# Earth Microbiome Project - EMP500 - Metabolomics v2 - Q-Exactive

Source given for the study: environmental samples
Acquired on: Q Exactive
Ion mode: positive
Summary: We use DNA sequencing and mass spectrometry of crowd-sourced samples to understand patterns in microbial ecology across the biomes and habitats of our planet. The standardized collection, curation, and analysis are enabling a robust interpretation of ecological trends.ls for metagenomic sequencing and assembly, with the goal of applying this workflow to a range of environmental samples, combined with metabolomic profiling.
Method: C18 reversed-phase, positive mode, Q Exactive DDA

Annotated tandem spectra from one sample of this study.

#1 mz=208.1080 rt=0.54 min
++++ (above 70% of base peak):
208.1080 [C10H14N3O2+ (precursor)]
+++ (30-70%):
112.0756 [C6H10NO+ (loss of C4H4N2O)]
++ (10-30%):
149.0597 [C9H9O2+ (loss of CH5N3)]	140.0704 [C7H10NO2+ (loss of C3H4N2)]	84.0810 [C5H10N+ (loss of C5H4N2O2)]
+ (below 10%):
190.0983 [C10H12N3O+ (loss of H2O)]	162.0910	108.0806 [C7H10N+ (loss of C3H4N2O2)]	100.0757 [C5H10NO+ (loss of C5H4N2O)]	69.0450 [C3H5N2+ (loss of C7H9NO2)]
ID: Ion formula C10H14N3O2+; adduct and structure open.

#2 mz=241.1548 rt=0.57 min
++++ (above 70% of base peak):
241.1544 [C12H21N2O3+ (precursor)]	223.1441 [C12H19N2O2+ (loss of H2O)]
+++ (30-70%):
211.1441 [C11H19N2O2+ (loss of CH2O)]	181.1341 [C10H17N2O+ (loss of C2H4O2)]
++ (10-30%):
223.1076	205.0971
+ (below 10%):
223.0879	195.1495 [C11H19N2O+ (loss of CH2O2)]	165.1388 [C10H17N2+ (loss of C2H4O3)]	151.1229 [C9H15N2+ (loss of C3H6O3)]
ID: Ion formula C12H21N2O3+; adduct and structure open.

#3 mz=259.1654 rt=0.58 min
++++ (above 70% of base peak):
241.1548 [C12H21N2O3+ (loss of H2O)]	223.1441 [C12H19N2O2+ (loss of 2 H2O)]	181.1334 [C10H17N2O+ (loss of C2H6O3)]
+++ (30-70%):
211.1441 [C11H19N2O2+ (loss of CH4O2)]
++ (10-30%):
259.1667 [C12H23N2O4+ (precursor)]	195.1490 [C11H19N2O+ (loss of CH2O2 + H2O)]	165.1386 [C10H17N2+ (loss of C2H6O4)]	152.1304
+ (below 10%):
193.1335 [C11H17N2O+ (loss of CH6O3)]	151.1228 [C9H15N2+ (loss of C3H8O4)]
ID: Ion C12H23N2O4+, likely [M+H]+ of C12H22N2O4; structure open. Likely class: Azoles.
Candidates for C12H22N2O4 [M+H]+, with the chance of each: CCCCCc1ncc(C(O)C(O)C(O)CO)[nH]1 (in silico): 0.21; not listed: 0.79

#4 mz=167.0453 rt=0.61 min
++++ (above 70% of base peak):
167.0452 [C7H7N2O3+ (precursor)]	140.0343 [C6H6NO3+ (loss of HCN)]
+ (below 10%):
121.0842
ID: Ion C7H7N2O3+, likely [M+H]+ of C7H6N2O3; structure open. Likely class: Pyridines and derivatives.
Candidates for C7H6N2O3 [M+H]+, with the chance of each: 2-carbamoylpyridine-4-carboxylic acid, NC(=O)c1cc(C(=O)O)ccn1: 0.09; 6-carbamoylpyridine-2-carboxylic acid, NC(=O)c1cccc(C(=O)O)n1: 0.06; not listed: 0.85

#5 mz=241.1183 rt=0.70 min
++++ (above 70% of base peak):
241.1183 [C11H17N2O4+ (precursor)]
+++ (30-70%):
195.1128 [C10H15N2O2+ (loss of CH2O2)]
++ (10-30%):
223.1442	177.1022 [C10H13N2O+ (loss of CH2O2 + H2O)]	151.1226 [C9H15N2+ (loss of C2H2O4)]
+ (below 10%):
223.1078 [C11H15N2O3+ (loss of H2O)]	211.1440	181.1334	180.0801	70.0655 [C4H8N+ (loss of C7H9NO4)]
ID: Ion C11H17N2O4+, likely [M+H]+ of C11H16N2O4; structure open. Likely class: Carboxylic acids and derivatives.

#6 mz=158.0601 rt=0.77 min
++++ (above 70% of base peak):
158.0601 [C10H8NO+ (precursor)]
+++ (30-70%):
130.0651 [C9H8N+ (loss of CO)]
++ (10-30%):
125.0025
+ (below 10%):
106.9919	97.0077
ID: Ion formula C10H8NO+; adduct and structure open. Likely class: Indoles and derivatives. Possibly formed in the source.

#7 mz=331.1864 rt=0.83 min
++++ (above 70% of base peak):
313.1757 [C15H25N2O5+ (loss of H2O)]	277.1546 [C15H21N2O3+ (loss of 3 H2O)]
+++ (30-70%):
283.1654 [C14H23N2O4+ (loss of CH4O2)]	253.1545 [C13H21N2O3+ (loss of C2H6O3)]	235.1439 [C13H19N2O2+ (loss of C2H8O4)]
++ (10-30%):
331.1866 [C15H27N2O6+ (precursor)]	295.1653 [C15H23N2O4+ (loss of 2 H2O)]	259.1439 [C15H19N2O2+ (loss of H8O4)]
+ (below 10%):
277.1827	265.1550 [C14H21N2O3+ (loss of CH6O3)]
ID: Ion C15H27N2O6+, likely [M+H]+ of C15H26N2O6; structure open.

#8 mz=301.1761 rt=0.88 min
++++ (above 70% of base peak):
283.1654 [C14H23N2O4+ (loss of H2O)]
+++ (30-70%):
301.1755 [C14H25N2O5+ (precursor)]	265.1542 [C14H21N2O3+ (loss of 2 H2O)]	253.1552 [C13H21N2O3+ (loss of CH4O2)]
++ (10-30%):
247.1449 [C14H19N2O2+ (loss of 3 H2O)]	237.1596 [C13H21N2O2+ (loss of CH2O2 + H2O)]	235.1442 [C13H19N2O2+ (loss of CH6O3)]	219.1503
+ (below 10%):
228.7348	171.9225
ID: Ion formula C14H25N2O5+; adduct and structure open.

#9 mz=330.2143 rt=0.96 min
++++ (above 70% of base peak):
330.2135 [C14H28N5O4+ (precursor)]	175.1190 [C6H15N4O2+ (loss of C8H13NO2)]
+++ (30-70%):
158.0925 [C6H12N3O2+ (loss of C8H16N2O2)]	128.1071 [C7H14NO+]	86.0966 [C5H12N+]
++ (10-30%):
130.0973 [C5H12N3O+]	116.0704 [C5H10NO2+]	112.0869 [C5H10N3+]	70.0656 [C4H8N+]	60.0561
ID: Ion C14H28N5O4+, likely [M+H]+ of C14H27N5O4; structure open.

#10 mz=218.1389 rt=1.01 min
++++ (above 70% of base peak):
159.0636	158.1176 [C8H16NO2+ (loss of C2H4O2)]
+++ (30-70%):
218.1393 [C10H20NO4+ (precursor)]	172.1332 [C9H18NO2+ (loss of CH2O2)]	154.1226 [C9H16NO+ (loss of CH2O2 + H2O)]
++ (10-30%):
158.0602	140.1070 [C8H14NO+ (loss of C2H6O3)]	109.1012 [C8H13+ (loss of C2H7NO4)]	95.0857 [C7H11+ (loss of C3H9NO4)]
+ (below 10%):
137.0965 [C9H13O+ (loss of CH7NO3)]
ID: Ion formula C10H20NO4+; adduct and structure open. Likely class: Carboxylic acids and derivatives.

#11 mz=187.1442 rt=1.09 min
++++ (above 70% of base peak):
187.1442 [C9H19N2O2+ (precursor)]
++ (10-30%):
170.1177 [C9H16NO2+ (loss of NH3)]	169.1335 [C9H17N2O+ (loss of H2O)]	124.1121 [C8H14N+ (loss of CH5NO2)]
+ (below 10%):
152.1069 [C9H14NO+ (loss of H2O + NH3)]	107.0858 [C8H11+ (loss of CH8N2O2)]	86.0965 [C5H12N+ (loss of C4H7NO2)]	79.0545 [C6H7+ (loss of C3H12N2O2)]	70.0655 [C4H8N+ (loss of C5H11NO2)]	58.0657 [C3H8N+ (loss of C6H11NO2)]
ID: Ion C9H19N2O2+, likely [M+H]+ of C9H18N2O2; structure open.

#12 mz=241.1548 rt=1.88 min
++++ (above 70% of base peak):
223.1443 [C12H19N2O2+ (loss of H2O)]
+++ (30-70%):
177.1387 [C11H17N2+ (loss of CH2O2 + H2O)]
++ (10-30%):
241.1549 [C12H21N2O3+ (precursor)]	205.1335 [C12H17N2O+ (loss of 2 H2O)]
+ (below 10%):
223.1222
ID: Ion C12H21N2O3+, likely [M+H]+ of C12H20N2O3; structure open.

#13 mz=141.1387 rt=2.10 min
++++ (above 70% of base peak):
141.1386 [C8H17N2+ (precursor)]
+++ (30-70%):
124.1122 [C8H14N+ (loss of NH3)]
++ (10-30%):
82.0654 [C5H8N+ (loss of C3H9N)]	71.0607 [C3H7N2+ (loss of C5H10)]	68.0498 [C4H6N+ (loss of C4H11N)]
+ (below 10%):
117.9663	107.0854	84.0809 [C5H10N+ (loss of C3H7N)]	81.0701 [C6H9+ (loss of C2H8N2)]	56.0500 [C3H6N+ (loss of C5H11N)]
ID: Ion formula C8H17N2+; adduct and structure open.

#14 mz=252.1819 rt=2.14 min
++++ (above 70% of base peak):
193.1335 [C11H17N2O+ (loss of CH5N3)]
+++ (30-70%):
252.1822 [C12H22N5O+ (precursor)]
++ (10-30%):
60.0561
+ (below 10%):
235.1555 [C12H19N4O+ (loss of NH3)]	151.0871 [C8H11N2O+ (loss of C4H11N3)]
ID: Ion C12H22N5O+, likely [M+H]+ of C12H21N5O; structure open.
Candidates for C12H21N5O [M+H]+, with the chance of each: Arglecin, CC(C)Cc1ncc(CCCNC(=N)N)[nH]c1=O: 0.21; CC(C)C1C(=O)C(CCCNC(=N)N)=NC=C1N: 0.08; C=C1NC(CCCN=C(N)N)C(=O)N2CCCC12 (in silico): 0.03; not listed: 0.68

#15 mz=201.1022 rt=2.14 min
++++ (above 70% of base peak):
159.0917 [C10H11N2+ (loss of C2H2O)]
+++ (30-70%):
201.1022 [C12H13N2O+ (precursor)]
++ (10-30%):
160.0755 [C10H10NO+ (loss of C2H3N)]	132.0807 [C9H10N+ (loss of C3H3NO)]
ID: Ion formula C12H13N2O+; adduct and structure open.

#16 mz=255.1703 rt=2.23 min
++++ (above 70% of base peak):
255.1702 [C13H23N2O3+ (precursor)]
++ (10-30%):
237.1600 [C13H21N2O2+ (loss of H2O)]	219.1494 [C13H19N2O+ (loss of 2 H2O)]
+ (below 10%):
191.1541 [C12H19N2+ (loss of CH2O2 + H2O)]	129.9373	120.9848	93.9536	69.9167
ID: Ion C13H23N2O3+, likely [M+H]+ of C13H22N2O3; structure open.
Candidates for C13H22N2O3 [M+H]+, with the chance of each: O=C(O)CCCCCCCCC(O)c1cnc[nH]1 (in silico): 0.11; not listed: 0.89

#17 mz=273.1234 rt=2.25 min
++++ (above 70% of base peak):
273.1234 [C15H17N2O3+ (precursor)]
++ (10-30%):
227.1177 [C14H15N2O+ (loss of CH2O2)]	209.1077 [C14H13N2+ (loss of CH2O2 + H2O)]
+ (below 10%):
256.1548	255.1120 [C15H15N2O2+ (loss of H2O)]	211.1232 [C14H15N2+ (loss of CH2O3)]	143.0812 [C6H11N2O2+ (loss of C9H6O)]	126.0546 [C6H8NO2+ (loss of C9H9NO)]	102.0552 [C4H8NO2+ (loss of C11H9NO)]	58.0656 [C3H8N+]
ID: Ion C15H17N2O3+, likely [M+H]+ of C15H16N2O3; structure open.

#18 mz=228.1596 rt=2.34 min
++++ (above 70% of base peak):
210.1489 [C12H20NO2+ (loss of H2O)]	182.1538 [C11H20NO+ (loss of CH2O2)]
+++ (30-70%):
228.1593 [C12H22NO3+ (precursor)]
++ (10-30%):
184.1334 [C10H18NO2+ (loss of C2H4O)]
+ (below 10%):
192.1384 [C12H18NO+ (loss of 2 H2O)]	182.0956	166.1230 [C10H16NO+ (loss of C2H6O2)]	164.1433 [C11H18N+ (loss of CH2O2 + H2O)]	72.0448	70.0656 [C4H8N+ (loss of C8H14O3)]
ID: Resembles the [M+H]+ spectrum of a known compound (CCC=CCCCNC(C(=O)O)C(C)O, m/z 216.1594); the precursor differs by +C. Formula C12H21NO3, [M+H]+. The formula is firmer than the structure.

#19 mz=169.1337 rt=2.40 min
++++ (above 70% of base peak):
169.1335 [C9H17N2O+ (precursor)]
+++ (30-70%):
152.1070 [C9H14NO+ (loss of NH3)]	151.1230 [C9H15N2+ (loss of H2O)]	96.0444 [C5H6NO+ (loss of C4H11N)]
++ (10-30%):
134.0965 [C9H12N+ (loss of H2O + NH3)]	82.0288 [C4H4NO+ (loss of C5H13N)]	69.0702 [C5H9+ (loss of C4H8N2O)]
+ (below 10%):
110.0602 [C6H8NO+ (loss of C3H9N)]	109.1012 [C8H13+ (loss of CH4N2O)]	80.0495 [C5H6N+ (loss of C4H11NO)]
ID: Ion formula C9H17N2O+; adduct and structure open.

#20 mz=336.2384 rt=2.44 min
++++ (above 70% of base peak):
336.2374 [C16H34NO6+ (precursor)]	59.0496 [C3H7O+]
+++ (30-70%):
102.0914 [C5H12NO+]
++ (10-30%):
264.1817	162.1123 [C7H16NO3+ (loss of C9H18O3)]	117.0911 [C6H13O2+]	101.0597 [C5H9O2+]	90.0550 [C3H8NO2+]
+ (below 10%):
318.2276 [C16H32NO5+ (loss of H2O)]	57.0340 [C3H5O+]
ID: Level 4: C16H33NO6 | [M+H]+.
